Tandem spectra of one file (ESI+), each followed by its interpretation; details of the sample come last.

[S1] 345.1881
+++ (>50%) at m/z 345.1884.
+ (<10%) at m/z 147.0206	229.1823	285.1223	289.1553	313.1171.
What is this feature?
No confident match or formula. It comes off at 570 s.

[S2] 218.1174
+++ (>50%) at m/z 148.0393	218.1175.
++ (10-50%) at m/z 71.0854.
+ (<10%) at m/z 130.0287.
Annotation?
Ion formula C13H16NO2+; adduct and structure open. It comes off at 543 s.
Possible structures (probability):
- 2-pentylisoindole-1,3-dione, CCCCCN1C(=O)c2ccccc2C1=O as [M+H]+ (0.17)
- 2-(2,2-dimethylpropyl)isoindole-1,3-dione, CC(C)(C)CN1C(=O)c2ccccc2C1=O as [M+H]+ (0.05)
- 2-[(2S)-2-methylbutyl]isoindole-1,3-dione, CCC(C)CN1C(=O)c2ccccc2C1=O as [M+H]+ (0.05)
- 2-(3-methylbutyl)isoindole-1,3-dione, CC(C)CCN1C(=O)c2ccccc2C1=O as [M+H]+ (0.05)
- 2-(3-methylbutylcarbamoyl)benzoic acid, CC(C)CCNC(=O)c1ccccc1C(=O)O as [M+H-H2O]+ (0.03)
- other (0.65)
Peak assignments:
- 218.1175 precursor
- 148.0393 C8H6NO2+ (loss of C5H10)
- 71.0854 C5H11+

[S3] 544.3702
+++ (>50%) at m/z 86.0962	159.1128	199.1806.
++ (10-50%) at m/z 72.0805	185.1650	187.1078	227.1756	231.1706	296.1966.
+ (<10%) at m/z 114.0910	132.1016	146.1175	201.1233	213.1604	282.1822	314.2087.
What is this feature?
C26H50N5O7+; most likely C26H49N5O7 as [M+H]+. No structure assigned. It comes off at 580 s.
Peak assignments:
- 296.1966 C15H26N3O3+
- 231.1706 C11H23N2O3+
- 227.1756 C12H23N2O2+
- 213.1604 C11H21N2O2+
- 201.1233 C9H17N2O3+
- 199.1806 C11H23N2O+
- 187.1078 C8H15N2O3+
- 185.1650 C10H21N2O+
- 159.1128 C7H15N2O2+
- 146.1175 C7H16NO2+
- 132.1016 C6H14NO2+
- 114.0910 C6H12NO+
- 86.0962 C5H12N+
- 72.0805 C4H10N+

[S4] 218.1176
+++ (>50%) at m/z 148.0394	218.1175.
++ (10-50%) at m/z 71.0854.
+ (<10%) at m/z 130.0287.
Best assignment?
Ion formula C13H16NO2+; adduct and structure open. It comes off at 557 s.
Possible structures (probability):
- 2-pentylisoindole-1,3-dione, CCCCCN1C(=O)c2ccccc2C1=O as [M+H]+ (0.17)
- 2-(2,2-dimethylpropyl)isoindole-1,3-dione, CC(C)(C)CN1C(=O)c2ccccc2C1=O as [M+H]+ (0.05)
- 2-[(2S)-2-methylbutyl]isoindole-1,3-dione, CCC(C)CN1C(=O)c2ccccc2C1=O as [M+H]+ (0.05)
- 2-(3-methylbutyl)isoindole-1,3-dione, CC(C)CCN1C(=O)c2ccccc2C1=O as [M+H]+ (0.05)
- 2-(3-methylbutylcarbamoyl)benzoic acid, CC(C)CCNC(=O)c1ccccc1C(=O)O as [M+H-H2O]+ (0.03)
- other (0.65)
Peak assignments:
- 218.1175 precursor
- 148.0394 C8H6NO2+ (loss of C5H10)
- 71.0854 C5H11+

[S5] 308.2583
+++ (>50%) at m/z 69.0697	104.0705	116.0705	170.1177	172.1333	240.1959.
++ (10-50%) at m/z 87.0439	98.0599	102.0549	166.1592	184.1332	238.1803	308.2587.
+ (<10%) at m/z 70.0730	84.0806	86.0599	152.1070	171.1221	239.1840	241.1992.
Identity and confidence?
Ion formula C19H34NO2+; adduct and structure open. It comes off at 548 s.
Peak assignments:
- 308.2587 precursor
- 240.1959 C14H26NO2+ (loss of C5H8)
- 238.1803 C14H24NO2+ (loss of C5H10)
- 184.1332 C10H18NO2+
- 172.1333 C9H18NO2+
- 170.1177 C9H16NO2+
- 166.1592 C11H20N+
- 152.1070 C9H14NO+
- 116.0705 C5H10NO2+
- 104.0705 C4H10NO2+
- 102.0549 C4H8NO2+
- 98.0599 C5H8NO+
- 87.0439 C4H7O2+
- 86.0599 C4H8NO+
- 84.0806 C5H10N+
- 69.0697 C5H9+

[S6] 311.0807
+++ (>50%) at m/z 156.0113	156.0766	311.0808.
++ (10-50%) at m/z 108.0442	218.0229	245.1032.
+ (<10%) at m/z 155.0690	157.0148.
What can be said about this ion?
Putatively Sulfadimethoxine (C12H14N4O4S, [M+H]+): O=S(=O)(Nc1cc(OC)nc(OC)n1)c1ccc(N)cc1. It comes off at 547 s.
Peak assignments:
- 311.0808 precursor
- 245.1032 C12H13N4O2+ (loss of H2O2S)
- 218.0229 C6H8N3O4S+ (piece *S(=O)(=O)Nc1cc(OC)nc(OC)n1)
- 156.0766 C6H10N3O2+ (piece *Nc1cc(OC)nc(OC)n1)
- 156.0113 C6H6NO2S+ (piece *S(=O)(=O)c1ccc(N)cc1)
- 108.0442 C6H6NO+

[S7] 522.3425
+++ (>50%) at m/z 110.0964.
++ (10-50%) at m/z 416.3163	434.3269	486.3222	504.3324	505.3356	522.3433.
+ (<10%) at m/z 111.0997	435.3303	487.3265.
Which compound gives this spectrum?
Best ion formula, uncertain: C29H48NO7+. It comes off at 577 s.
Peak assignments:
- 522.3433 precursor
- 504.3324 C29H46NO6+ (loss of H2O)
- 486.3222 C29H44NO5+ (loss of 2 H2O)
- 434.3269 C26H44NO4+ (loss of C3H4O3)
- 416.3163 C26H42NO3+
- 110.0964 C7H12N+

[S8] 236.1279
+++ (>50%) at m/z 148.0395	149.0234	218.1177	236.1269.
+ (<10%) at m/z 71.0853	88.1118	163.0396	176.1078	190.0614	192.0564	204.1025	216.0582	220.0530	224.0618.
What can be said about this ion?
C13H18NO3+; most likely C13H17NO3 as [M+H]+. No structure assigned. It comes off at 545 s.
Possible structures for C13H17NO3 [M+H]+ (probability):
- 2-(2-methylbutylcarbamoyl)benzoic acid, CCC(C)CNC(=O)c1ccccc1C(=O)O (0.20)
- 2-(3-methylbutylcarbamoyl)benzoic acid, CC(C)CCNC(=O)c1ccccc1C(=O)O (0.05)
- other (0.75)
Peak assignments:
- 236.1269 precursor
- 218.1177 C13H16NO2+ (loss of H2O)
- 204.1025 C12H14NO2+ (loss of CH4O)
- 176.1078 C11H14NO+ (loss of C2H4O2)
- 163.0396 C9H7O3+ (loss of C4H11N)
- 149.0234 C8H5O3+ (loss of C5H13N)
- 148.0395 C8H6NO2+ (loss of C5H12O)
- 88.1118 C5H14N+
- 71.0853 C5H11+

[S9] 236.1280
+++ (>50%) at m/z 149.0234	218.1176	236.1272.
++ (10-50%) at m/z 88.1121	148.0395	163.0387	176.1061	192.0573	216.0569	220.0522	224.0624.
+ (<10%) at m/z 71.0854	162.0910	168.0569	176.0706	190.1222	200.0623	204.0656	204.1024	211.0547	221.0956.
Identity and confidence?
C13H18NO3+; most likely C13H17NO3 as [M+H]+. No structure assigned. Class: Benzene and substituted derivatives. It comes off at 554 s.
Possible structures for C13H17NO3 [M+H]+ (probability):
- 2-(2-methylbutylcarbamoyl)benzoic acid, CCC(C)CNC(=O)c1ccccc1C(=O)O (0.19)
- 2-(3-methylbutylcarbamoyl)benzoic acid, CC(C)CCNC(=O)c1ccccc1C(=O)O (0.05)
- other (0.76)
Peak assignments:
- 236.1272 precursor
- 218.1176 C13H16NO2+ (loss of H2O)
- 204.1024 C12H14NO2+ (loss of CH4O)
- 190.1222 C12H16NO+ (loss of CH2O2)
- 176.1061 C11H14NO+ (loss of C2H4O2)
- 176.0706 C10H10NO2+ (loss of C3H8O)
- 163.0387 C9H7O3+ (loss of C4H11N)
- 162.0910 C10H12NO+ (loss of C3H6O2)
- 149.0234 C8H5O3+ (loss of C5H13N)
- 148.0395 C8H6NO2+ (loss of C5H12O)
- 88.1121 C5H14N+
- 71.0854 C5H11+

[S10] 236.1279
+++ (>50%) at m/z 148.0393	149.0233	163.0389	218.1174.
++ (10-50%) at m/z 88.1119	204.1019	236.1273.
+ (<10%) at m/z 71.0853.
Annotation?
C13H18NO3+; most likely C13H17NO3 as [M+H]+. No structure assigned. Class: Benzene and substituted derivatives. It comes off at 563 s.
Possible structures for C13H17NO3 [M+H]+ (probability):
- 2-(2-methylbutylcarbamoyl)benzoic acid, CCC(C)CNC(=O)c1ccccc1C(=O)O (0.20)
- 2-(3-methylbutylcarbamoyl)benzoic acid, CC(C)CCNC(=O)c1ccccc1C(=O)O (0.05)
- other (0.75)
Peak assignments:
- 236.1273 precursor
- 218.1174 C13H16NO2+ (loss of H2O)
- 204.1019 C12H14NO2+ (loss of CH4O)
- 163.0389 C9H7O3+ (loss of C4H11N)
- 149.0233 C8H5O3+ (loss of C5H13N)
- 148.0393 C8H6NO2+ (loss of C5H12O)
- 88.1119 C5H14N+
- 71.0853 C5H11+

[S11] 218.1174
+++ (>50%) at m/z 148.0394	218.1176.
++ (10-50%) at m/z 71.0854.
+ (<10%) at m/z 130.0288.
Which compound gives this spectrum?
Ion formula C13H16NO2+; adduct and structure open. It comes off at 539 s.
Possible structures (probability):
- 2-pentylisoindole-1,3-dione, CCCCCN1C(=O)c2ccccc2C1=O as [M+H]+ (0.17)
- 2-(2,2-dimethylpropyl)isoindole-1,3-dione, CC(C)(C)CN1C(=O)c2ccccc2C1=O as [M+H]+ (0.05)
- 2-[(2S)-2-methylbutyl]isoindole-1,3-dione, CCC(C)CN1C(=O)c2ccccc2C1=O as [M+H]+ (0.05)
- 2-(3-methylbutyl)isoindole-1,3-dione, CC(C)CCN1C(=O)c2ccccc2C1=O as [M+H]+ (0.05)
- 2-(3-methylbutylcarbamoyl)benzoic acid, CC(C)CCNC(=O)c1ccccc1C(=O)O as [M+H-H2O]+ (0.03)
- other (0.65)
Peak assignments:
- 218.1176 precursor
- 148.0394 C8H6NO2+ (loss of C5H10)
- 71.0854 C5H11+

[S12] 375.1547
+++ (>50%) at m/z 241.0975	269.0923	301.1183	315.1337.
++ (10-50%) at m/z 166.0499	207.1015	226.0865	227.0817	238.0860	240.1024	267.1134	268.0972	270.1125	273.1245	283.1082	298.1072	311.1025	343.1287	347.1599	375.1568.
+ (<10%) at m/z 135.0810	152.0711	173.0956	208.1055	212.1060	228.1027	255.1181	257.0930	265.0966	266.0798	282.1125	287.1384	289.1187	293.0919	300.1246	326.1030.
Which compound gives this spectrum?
C19H23N2O6+; most likely C19H22N2O6 as [M+H]+. No structure assigned. It comes off at 584 s.
Peak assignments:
- 375.1568 precursor
- 347.1599 C18H23N2O5+ (loss of CO)
- 343.1287 C18H19N2O5+ (loss of CH4O)
- 326.1030 C18H16NO5+ (loss of CH7NO)
- 315.1337 C17H19N2O4+ (loss of C2H4O2)
- 311.1025 C17H15N2O4+ (loss of C2H8O2)
- 301.1183 C16H17N2O4+ (loss of C3H6O2)
- 298.1072 C17H16NO4+ (loss of C2H7NO2)
- 293.0919 C17H13N2O3+ (loss of C2H10O3)
- 289.1187 C15H17N2O4+ (loss of C4H6O2)
- 287.1384 C16H19N2O3+ (loss of C3H4O3)
- 283.1082 C16H15N2O3+ (loss of C3H8O3)
- 282.1125 C17H16NO3+ (loss of C2H7NO3)
- 270.1125 C16H16NO3+
- 269.0923 C15H13N2O3+
- 268.0972 C16H14NO3+
- 267.1134 C16H15N2O2+
- 265.0966 C16H13N2O2+
- 257.0930 C14H13N2O3+
- 241.0975 C14H13N2O2+
- 240.1024 C15H14NO2+
- 238.0860 C15H12NO2+
- 228.1027 C14H14NO2+
- 227.0817 C13H11N2O2+
- 226.0865 C14H12NO2+
- 212.1060 C14H14NO+
- 207.1015 C12H15O3+
- 173.0956 C12H13O+
- 166.0499 C8H8NO3+
- 152.0711 C8H10NO2+
- 135.0810 C9H11O+

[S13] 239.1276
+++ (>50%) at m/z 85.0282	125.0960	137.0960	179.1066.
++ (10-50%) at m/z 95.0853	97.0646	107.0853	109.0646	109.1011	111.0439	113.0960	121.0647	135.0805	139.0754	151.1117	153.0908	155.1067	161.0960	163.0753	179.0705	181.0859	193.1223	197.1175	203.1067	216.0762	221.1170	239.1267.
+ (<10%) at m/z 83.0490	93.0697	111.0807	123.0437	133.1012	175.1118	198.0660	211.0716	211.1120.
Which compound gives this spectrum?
C13H19O4+; most likely C13H18O4 as [M+H]+. No structure assigned. It comes off at 542 s.
Peak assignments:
- 239.1267 precursor
- 221.1170 C13H17O3+ (loss of H2O)
- 203.1067 C13H15O2+ (loss of 2 H2O)
- 197.1175 C11H17O3+ (loss of C2H2O)
- 193.1223 C12H17O2+ (loss of CH2O2)
- 181.0859 C10H13O3+ (loss of C3H6O)
- 179.1066 C11H15O2+ (loss of C2H4O2)
- 179.0705 C10H11O3+ (loss of C3H8O)
- 175.1118 C12H15O+ (loss of CH2O2 + H2O)
- 163.0753 C10H11O2+ (loss of C3H8O2)
- 161.0960 C11H13O+ (loss of C2H6O3)
- 155.1067 C9H15O2+ (loss of C4H4O2)
- 153.0908 C9H13O2+ (loss of C4H6O2)
- 151.1117 C10H15O+ (loss of C3H4O3)
- 139.0754 C8H11O2+
- 137.0960 C9H13O+
- 135.0805 C9H11O+
- 133.1012 C10H13+
- 125.0960 C8H13O+
- 123.0437 C7H7O2+
- 121.0647 C8H9O+
- 113.0960 C7H13O+
- 111.0807 C7H11O+
- 111.0439 C6H7O2+
- 109.1011 C8H13+
- 109.0646 C7H9O+
- 107.0853 C8H11+
- 97.0646 C6H9O+
- 95.0853 C7H11+
- 93.0697 C7H9+
- 85.0282 C4H5O2+
- 83.0490 C5H7O+

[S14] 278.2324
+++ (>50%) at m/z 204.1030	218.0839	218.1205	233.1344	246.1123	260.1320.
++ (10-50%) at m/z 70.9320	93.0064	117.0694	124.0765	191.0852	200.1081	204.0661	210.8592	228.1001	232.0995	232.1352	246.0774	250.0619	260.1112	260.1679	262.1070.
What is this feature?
Not annotated. It comes off at 567 s.

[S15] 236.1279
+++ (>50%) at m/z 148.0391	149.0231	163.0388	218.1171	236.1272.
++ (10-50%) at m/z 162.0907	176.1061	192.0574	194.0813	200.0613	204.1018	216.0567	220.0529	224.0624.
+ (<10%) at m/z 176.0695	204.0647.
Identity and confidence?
C13H18NO3+; most likely C13H17NO3 as [M+H]+. No structure assigned. Class: Benzene and substituted derivatives. It comes off at 565 s.
Possible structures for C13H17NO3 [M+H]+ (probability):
- 2-(3-methylbutylcarbamoyl)benzoic acid, CC(C)CCNC(=O)c1ccccc1C(=O)O (0.14)
- 2-(2-methylbutylcarbamoyl)benzoic acid, CCC(C)CNC(=O)c1ccccc1C(=O)O (0.13)
- other (0.73)
Peak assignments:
- 236.1272 precursor
- 218.1171 C13H16NO2+ (loss of H2O)
- 204.1018 C12H14NO2+ (loss of CH4O)
- 194.0813 C10H12NO3+ (loss of C3H6)
- 176.1061 C11H14NO+ (loss of C2H4O2)
- 163.0388 C9H7O3+ (loss of C4H11N)
- 162.0907 C10H12NO+ (loss of C3H6O2)
- 149.0231 C8H5O3+ (loss of C5H13N)
- 148.0391 C8H6NO2+ (loss of C5H12O)

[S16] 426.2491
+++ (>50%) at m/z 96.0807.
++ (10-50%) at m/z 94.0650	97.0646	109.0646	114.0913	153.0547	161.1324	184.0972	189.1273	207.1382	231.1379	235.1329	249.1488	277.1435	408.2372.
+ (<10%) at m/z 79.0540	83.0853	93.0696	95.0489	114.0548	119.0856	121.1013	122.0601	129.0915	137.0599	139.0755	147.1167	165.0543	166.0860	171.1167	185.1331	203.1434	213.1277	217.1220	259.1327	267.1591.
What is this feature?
Ion formula C22H36NO7+; adduct and structure open. It comes off at 578 s.
Peak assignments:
- 408.2372 C22H34NO6+ (loss of H2O)
- 277.1435 C16H21O4+
- 267.1591 C15H23O4+
- 249.1488 C15H21O3+
- 235.1329 C14H19O3+
- 231.1379 C15H19O2+
- 217.1220 C14H17O2+
- 213.1277 C15H17O+
- 207.1382 C13H19O2+
- 203.1434 C14H19O+
- 189.1273 C13H17O+
- 185.1331 C14H17+
- 184.0972 C9H14NO3+
- 171.1167 C13H15+
- 166.0860 C9H12NO2+
- 165.0543 C9H9O3+
- 161.1324 C12H17+
- 153.0547 C8H9O3+
- 147.1167 C11H15+
- 139.0755 C8H11O2+
- 137.0599 C8H9O2+
- 129.0915 C7H13O2+
- 122.0601 C7H8NO+
- 121.1013 C9H13+
- 119.0856 C9H11+
- 114.0913 C6H12NO+
- 114.0548 C5H8NO2+
- 109.0646 C7H9O+
- 97.0646 C6H9O+
- 96.0807 C6H10N+
- 95.0489 C6H7O+
- 94.0650 C6H8N+
- 93.0696 C7H9+
- 83.0853 C6H11+
- 79.0540 C6H7+

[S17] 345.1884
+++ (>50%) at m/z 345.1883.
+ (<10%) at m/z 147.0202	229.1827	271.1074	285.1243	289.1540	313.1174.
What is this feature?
Not annotated. It comes off at 559 s.

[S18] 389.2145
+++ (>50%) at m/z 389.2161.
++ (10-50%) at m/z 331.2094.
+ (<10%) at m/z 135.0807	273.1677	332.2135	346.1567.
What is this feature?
C17H34NaO8+; most likely C17H34O8 as [M+Na]+. No structure assigned. It comes off at 554 s.
Possible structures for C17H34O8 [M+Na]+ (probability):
- CC(O)COC(C)COC(C)COC(C)COC(C)COCC(=O)O (in silico) (0.09)
- CC(CO)OCC(C)OCC(C)OCC(C)OCC(C)OCC(=O)O (in silico) (0.07)
- other (0.84)
Peak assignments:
- 389.2161 precursor
- 331.2094 C15H32NaO6+ (loss of C2H2O2)
- 273.1677 C12H26NaO5+
- 135.0807 C9H11O+

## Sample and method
Source given for the study: environmental samples
MS platform: Q Exactive
Preparation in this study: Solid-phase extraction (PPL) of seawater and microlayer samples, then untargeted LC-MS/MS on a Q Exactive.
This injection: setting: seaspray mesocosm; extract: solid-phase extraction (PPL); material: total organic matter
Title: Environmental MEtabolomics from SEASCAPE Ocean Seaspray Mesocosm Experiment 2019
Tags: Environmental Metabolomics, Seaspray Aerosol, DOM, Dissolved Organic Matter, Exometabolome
